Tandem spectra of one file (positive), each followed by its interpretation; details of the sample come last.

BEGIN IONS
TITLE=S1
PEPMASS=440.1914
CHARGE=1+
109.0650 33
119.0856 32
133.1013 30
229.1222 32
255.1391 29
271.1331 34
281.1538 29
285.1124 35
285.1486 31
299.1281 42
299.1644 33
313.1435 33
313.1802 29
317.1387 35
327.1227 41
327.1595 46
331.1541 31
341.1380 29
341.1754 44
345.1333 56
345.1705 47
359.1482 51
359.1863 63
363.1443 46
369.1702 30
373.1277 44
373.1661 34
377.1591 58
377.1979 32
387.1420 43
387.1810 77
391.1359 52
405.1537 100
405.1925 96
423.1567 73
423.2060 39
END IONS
Assigned ions: 405.1537 C21H25O8+, 377.1591 C20H25O7+, 345.1333 C19H21O6+. Ion C21H30NO9+, likely [M+NH4]+ of C21H26O9; structure open. Confidence 0.95. Eluted at 6.2 min.

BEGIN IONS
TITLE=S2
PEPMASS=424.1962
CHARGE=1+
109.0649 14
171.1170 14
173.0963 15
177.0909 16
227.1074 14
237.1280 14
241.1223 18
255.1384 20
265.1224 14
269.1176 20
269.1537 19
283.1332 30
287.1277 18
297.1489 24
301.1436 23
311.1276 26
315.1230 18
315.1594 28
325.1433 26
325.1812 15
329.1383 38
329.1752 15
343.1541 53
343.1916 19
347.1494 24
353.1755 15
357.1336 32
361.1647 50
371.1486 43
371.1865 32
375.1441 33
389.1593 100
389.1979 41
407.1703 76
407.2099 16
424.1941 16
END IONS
Peaks explained: 407.1703 C21H27O8+, 389.1593 C21H25O7+. Ion C21H30NO8+, likely [M+NH4]+ of C21H26O8; structure open. Confidence 0.95. Eluted at 6.3 min.

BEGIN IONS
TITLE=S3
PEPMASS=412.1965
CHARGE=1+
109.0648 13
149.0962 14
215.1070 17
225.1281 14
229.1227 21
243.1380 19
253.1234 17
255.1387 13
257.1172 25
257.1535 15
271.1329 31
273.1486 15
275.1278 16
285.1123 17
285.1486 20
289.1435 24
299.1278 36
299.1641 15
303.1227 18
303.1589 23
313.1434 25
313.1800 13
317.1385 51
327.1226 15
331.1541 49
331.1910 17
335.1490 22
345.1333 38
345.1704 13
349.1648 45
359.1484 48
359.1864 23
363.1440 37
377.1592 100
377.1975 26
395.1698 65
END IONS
Fragment formulas: 395.1698 C20H27O8+, 377.1592 C20H25O7+, 331.1541 C19H23O5+, 317.1385 C18H21O5+. Ion C20H30NO8+, likely [M+NH4]+ of C20H26O8; structure open. Confidence 0.96. Eluted at 6.3 min.

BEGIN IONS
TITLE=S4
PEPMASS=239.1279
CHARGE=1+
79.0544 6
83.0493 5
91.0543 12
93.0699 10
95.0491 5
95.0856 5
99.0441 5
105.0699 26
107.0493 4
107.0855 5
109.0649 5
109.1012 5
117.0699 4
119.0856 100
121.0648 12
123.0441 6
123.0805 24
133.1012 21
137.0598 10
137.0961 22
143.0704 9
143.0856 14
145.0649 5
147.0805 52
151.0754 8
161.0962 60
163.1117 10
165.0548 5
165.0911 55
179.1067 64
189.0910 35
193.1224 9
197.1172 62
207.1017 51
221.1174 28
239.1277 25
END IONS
Peaks explained: 197.1172 C11H17O3+, 179.1067 C11H15O2+, 165.0911 C10H13O2+, 161.0962 C11H13O+, 147.0805 C10H11O+, 119.0856 C9H11+. Composition C13H19O4+; not identified further. Confidence 1.00. Eluted at 6.3 min.

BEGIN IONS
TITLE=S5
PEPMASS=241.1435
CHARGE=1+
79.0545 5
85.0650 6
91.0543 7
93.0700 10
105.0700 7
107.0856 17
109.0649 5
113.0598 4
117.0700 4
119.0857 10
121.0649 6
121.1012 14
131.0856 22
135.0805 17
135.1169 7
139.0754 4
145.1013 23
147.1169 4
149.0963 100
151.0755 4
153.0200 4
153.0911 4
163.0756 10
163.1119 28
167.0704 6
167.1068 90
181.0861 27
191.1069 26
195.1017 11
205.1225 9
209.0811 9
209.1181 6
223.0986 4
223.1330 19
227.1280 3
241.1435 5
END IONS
Main product ions: 223.1330 C13H19O3+, 191.1069 C12H15O2+, 181.0861 C10H13O3+, 167.1068 C10H15O2+, 163.1119 C11H15O+, 107.0856 C8H11+. Composition C13H21O4+; not identified further. Confidence 1.00. Eluted at 6.4 min.

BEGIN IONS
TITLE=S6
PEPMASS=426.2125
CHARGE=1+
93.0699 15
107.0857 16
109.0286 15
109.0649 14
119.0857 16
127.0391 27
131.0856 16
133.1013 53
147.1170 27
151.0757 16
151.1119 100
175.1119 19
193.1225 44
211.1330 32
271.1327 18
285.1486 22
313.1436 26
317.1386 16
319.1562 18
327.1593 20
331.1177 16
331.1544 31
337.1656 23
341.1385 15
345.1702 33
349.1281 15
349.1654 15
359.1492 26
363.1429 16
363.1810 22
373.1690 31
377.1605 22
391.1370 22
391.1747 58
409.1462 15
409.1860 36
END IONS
Fragments: 409.1860 C21H29O8+, 391.1747 C21H27O7+, 345.1702 C20H25O5+, 211.1330 C12H19O3+, 193.1225 C12H17O2+, 151.1119 C10H15O+. Ion C21H32NO8+, likely [M+NH4]+ of C21H28O8; structure open. Confidence 0.98. Eluted at 6.4 min.

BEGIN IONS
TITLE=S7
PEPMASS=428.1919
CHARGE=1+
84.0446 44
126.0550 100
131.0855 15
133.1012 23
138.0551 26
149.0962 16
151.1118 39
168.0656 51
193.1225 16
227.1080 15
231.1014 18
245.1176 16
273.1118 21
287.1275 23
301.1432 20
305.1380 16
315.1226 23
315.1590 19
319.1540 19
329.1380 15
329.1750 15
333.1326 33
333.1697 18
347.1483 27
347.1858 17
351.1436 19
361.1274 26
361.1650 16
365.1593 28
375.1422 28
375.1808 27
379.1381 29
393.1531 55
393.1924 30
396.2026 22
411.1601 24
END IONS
Assigned ions: 379.1381 C19H23O8+, 333.1326 C18H21O6+, 168.0656 C8H10NO3+, 151.1118 C10H15O+. Composition C20H30NO9+; not identified further. Confidence 0.99. Eluted at 6.2 min.

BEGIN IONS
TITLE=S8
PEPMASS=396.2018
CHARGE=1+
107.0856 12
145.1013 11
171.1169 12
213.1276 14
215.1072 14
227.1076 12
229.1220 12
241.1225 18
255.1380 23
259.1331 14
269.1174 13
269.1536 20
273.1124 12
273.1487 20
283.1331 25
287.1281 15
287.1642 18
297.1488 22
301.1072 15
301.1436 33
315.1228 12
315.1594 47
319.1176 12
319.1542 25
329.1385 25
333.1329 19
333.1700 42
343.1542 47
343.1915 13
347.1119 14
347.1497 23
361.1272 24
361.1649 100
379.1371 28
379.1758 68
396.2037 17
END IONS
Ion C20H30NO7+, likely [M+NH4]+ of C20H26O7; structure open. Confidence 0.98. Eluted at 6.4 min.

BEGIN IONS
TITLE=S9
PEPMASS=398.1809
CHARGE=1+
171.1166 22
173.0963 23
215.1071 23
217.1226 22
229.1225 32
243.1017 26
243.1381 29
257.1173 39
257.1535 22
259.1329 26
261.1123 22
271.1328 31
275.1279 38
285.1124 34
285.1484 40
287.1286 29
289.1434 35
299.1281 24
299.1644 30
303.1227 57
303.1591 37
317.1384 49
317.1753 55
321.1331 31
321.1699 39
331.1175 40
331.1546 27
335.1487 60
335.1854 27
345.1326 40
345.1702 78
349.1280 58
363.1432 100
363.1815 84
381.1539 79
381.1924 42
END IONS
Peaks explained: 381.1539 C19H25O8+, 363.1432 C19H23O7+. Ion C19H28NO8+, likely [M+NH4]+ of C19H24O8; structure open. Confidence 0.97. Eluted at 6.3 min.

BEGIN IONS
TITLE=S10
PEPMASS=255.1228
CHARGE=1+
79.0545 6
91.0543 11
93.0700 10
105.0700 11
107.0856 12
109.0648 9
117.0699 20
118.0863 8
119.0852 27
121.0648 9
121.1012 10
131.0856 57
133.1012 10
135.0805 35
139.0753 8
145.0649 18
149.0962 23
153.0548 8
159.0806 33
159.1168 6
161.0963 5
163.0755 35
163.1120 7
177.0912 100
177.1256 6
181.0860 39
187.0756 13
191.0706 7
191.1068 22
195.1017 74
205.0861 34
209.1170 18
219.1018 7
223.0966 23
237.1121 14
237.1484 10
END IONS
Peaks explained: 195.1017 C11H15O3+, 181.0860 C10H13O3+, 177.0912 C11H13O2+. Ion C13H19O5+, likely [M+H]+ of C13H18O5; structure open. Confidence 0.70. Eluted at 6.3 min.

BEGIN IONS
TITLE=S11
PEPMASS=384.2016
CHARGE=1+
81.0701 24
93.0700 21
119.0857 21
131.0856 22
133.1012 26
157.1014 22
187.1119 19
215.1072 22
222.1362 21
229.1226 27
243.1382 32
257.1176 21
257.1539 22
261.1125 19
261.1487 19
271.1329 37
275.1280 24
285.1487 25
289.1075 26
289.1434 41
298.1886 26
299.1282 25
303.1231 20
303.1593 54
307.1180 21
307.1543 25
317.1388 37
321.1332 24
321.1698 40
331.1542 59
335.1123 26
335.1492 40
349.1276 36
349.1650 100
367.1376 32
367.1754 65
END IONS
Peaks explained: 367.1754 C19H27O7+, 349.1650 C19H25O6+, 331.1542 C19H23O5+. Ion C19H30NO7+, likely [M+NH4]+ of C19H26O7; structure open. Confidence 0.96. Eluted at 6.4 min.

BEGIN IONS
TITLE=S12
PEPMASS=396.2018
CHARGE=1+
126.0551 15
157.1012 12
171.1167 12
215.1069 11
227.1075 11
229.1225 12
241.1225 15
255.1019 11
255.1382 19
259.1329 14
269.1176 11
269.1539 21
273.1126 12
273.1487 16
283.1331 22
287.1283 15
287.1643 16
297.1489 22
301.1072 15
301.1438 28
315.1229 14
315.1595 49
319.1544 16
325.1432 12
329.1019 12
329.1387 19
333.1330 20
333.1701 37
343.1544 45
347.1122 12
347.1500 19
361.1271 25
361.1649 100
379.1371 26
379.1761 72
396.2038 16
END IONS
Main product ions: 379.1761 C20H27O7+, 361.1649 C20H25O6+, 315.1595 C19H23O4+. Ion C20H30NO7+, likely [M+NH4]+ of C20H26O7; structure open. Confidence 0.98. Eluted at 6.2 min.

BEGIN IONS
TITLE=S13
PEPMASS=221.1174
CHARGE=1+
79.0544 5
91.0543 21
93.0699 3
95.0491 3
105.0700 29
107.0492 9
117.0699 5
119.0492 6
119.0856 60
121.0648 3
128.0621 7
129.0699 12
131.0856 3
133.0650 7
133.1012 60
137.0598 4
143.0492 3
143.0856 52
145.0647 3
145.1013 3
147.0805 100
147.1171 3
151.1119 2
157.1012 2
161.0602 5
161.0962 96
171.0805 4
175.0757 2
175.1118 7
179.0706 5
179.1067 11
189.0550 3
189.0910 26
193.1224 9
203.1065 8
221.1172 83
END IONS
Assigned ions: 161.0962 C11H13O+, 147.0805 C10H11O+, 143.0856 C11H11+, 119.0856 C9H11+. Composition C13H17O3+; not identified further. Confidence 1.00. Eluted at 6.4 min.

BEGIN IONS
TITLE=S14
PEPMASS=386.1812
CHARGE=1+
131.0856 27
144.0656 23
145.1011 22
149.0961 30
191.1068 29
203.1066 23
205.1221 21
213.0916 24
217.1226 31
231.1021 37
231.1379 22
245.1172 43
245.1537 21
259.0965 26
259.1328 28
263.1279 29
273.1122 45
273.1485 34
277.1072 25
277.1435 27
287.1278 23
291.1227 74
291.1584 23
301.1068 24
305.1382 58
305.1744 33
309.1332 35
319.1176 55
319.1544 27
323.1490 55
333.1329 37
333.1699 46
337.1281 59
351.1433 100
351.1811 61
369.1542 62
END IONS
Peaks explained: 369.1542 C18H25O8+, 351.1433 C18H23O7+, 337.1281 C17H21O7+, 291.1227 C16H19O5+. Composition C18H28NO8+; not identified further. Confidence 1.00. Eluted at 6.3 min.

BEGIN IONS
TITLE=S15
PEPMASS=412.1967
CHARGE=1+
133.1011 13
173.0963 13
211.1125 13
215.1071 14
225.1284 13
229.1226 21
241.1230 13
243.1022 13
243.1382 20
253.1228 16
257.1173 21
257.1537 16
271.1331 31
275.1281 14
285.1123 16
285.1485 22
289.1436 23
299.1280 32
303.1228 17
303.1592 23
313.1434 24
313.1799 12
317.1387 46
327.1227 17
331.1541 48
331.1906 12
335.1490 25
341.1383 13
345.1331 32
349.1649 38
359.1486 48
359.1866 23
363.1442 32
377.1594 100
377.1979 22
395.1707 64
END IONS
Main product ions: 395.1707 C20H27O8+, 377.1594 C20H25O7+, 331.1541 C19H23O5+. Ion C20H30NO8+, likely [M+NH4]+ of C20H26O8; structure open. Confidence 0.96. Eluted at 6.2 min.

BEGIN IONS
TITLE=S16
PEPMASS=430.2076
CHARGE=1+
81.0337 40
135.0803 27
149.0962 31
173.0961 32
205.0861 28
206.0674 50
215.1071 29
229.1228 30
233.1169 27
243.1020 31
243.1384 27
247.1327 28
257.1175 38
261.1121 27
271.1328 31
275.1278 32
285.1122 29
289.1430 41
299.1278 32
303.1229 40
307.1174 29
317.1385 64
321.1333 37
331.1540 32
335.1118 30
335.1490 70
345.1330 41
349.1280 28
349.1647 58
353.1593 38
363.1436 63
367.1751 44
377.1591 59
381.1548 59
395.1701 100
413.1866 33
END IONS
Ion C20H32NO9+, likely [M+NH4]+ of C20H28O9; structure open. Confidence 0.95. Eluted at 6.3 min.

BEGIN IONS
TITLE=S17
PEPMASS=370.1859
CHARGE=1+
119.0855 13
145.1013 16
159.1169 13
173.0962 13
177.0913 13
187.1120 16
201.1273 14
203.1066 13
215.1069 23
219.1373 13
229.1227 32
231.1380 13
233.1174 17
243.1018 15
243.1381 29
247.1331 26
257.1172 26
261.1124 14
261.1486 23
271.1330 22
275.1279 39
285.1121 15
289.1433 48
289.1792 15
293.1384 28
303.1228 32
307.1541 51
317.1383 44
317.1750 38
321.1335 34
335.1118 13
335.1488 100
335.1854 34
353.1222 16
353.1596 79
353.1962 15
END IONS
Ion C18H28NO7+, likely [M+NH4]+ of C18H24O7; structure open. Confidence 0.97. Eluted at 6.3 min.

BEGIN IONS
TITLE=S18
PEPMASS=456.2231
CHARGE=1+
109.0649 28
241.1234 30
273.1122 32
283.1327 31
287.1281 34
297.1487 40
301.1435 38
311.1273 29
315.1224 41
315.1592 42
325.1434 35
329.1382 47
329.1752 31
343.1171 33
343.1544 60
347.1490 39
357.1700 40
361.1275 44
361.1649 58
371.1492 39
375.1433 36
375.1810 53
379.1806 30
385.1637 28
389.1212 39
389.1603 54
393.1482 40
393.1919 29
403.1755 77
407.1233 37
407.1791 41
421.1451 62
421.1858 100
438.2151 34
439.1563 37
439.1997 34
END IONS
Peaks explained: 421.1858 C22H29O8+, 403.1755 C22H27O7+, 361.1649 C20H25O6+, 343.1544 C20H23O5+. Ion C22H34NO9+, likely [M+NH4]+ of C22H30O9; structure open. Confidence 0.98. Eluted at 6.3 min.

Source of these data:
Source given for the study: Ocean Environmental Samples
MS platform: Q Exactive
Method: Q Exactive
Setting: ocean, CCE P2107 cruise
Project: 220420 CCEP2107JA EnvMetabOrbi
Tags: Ocean
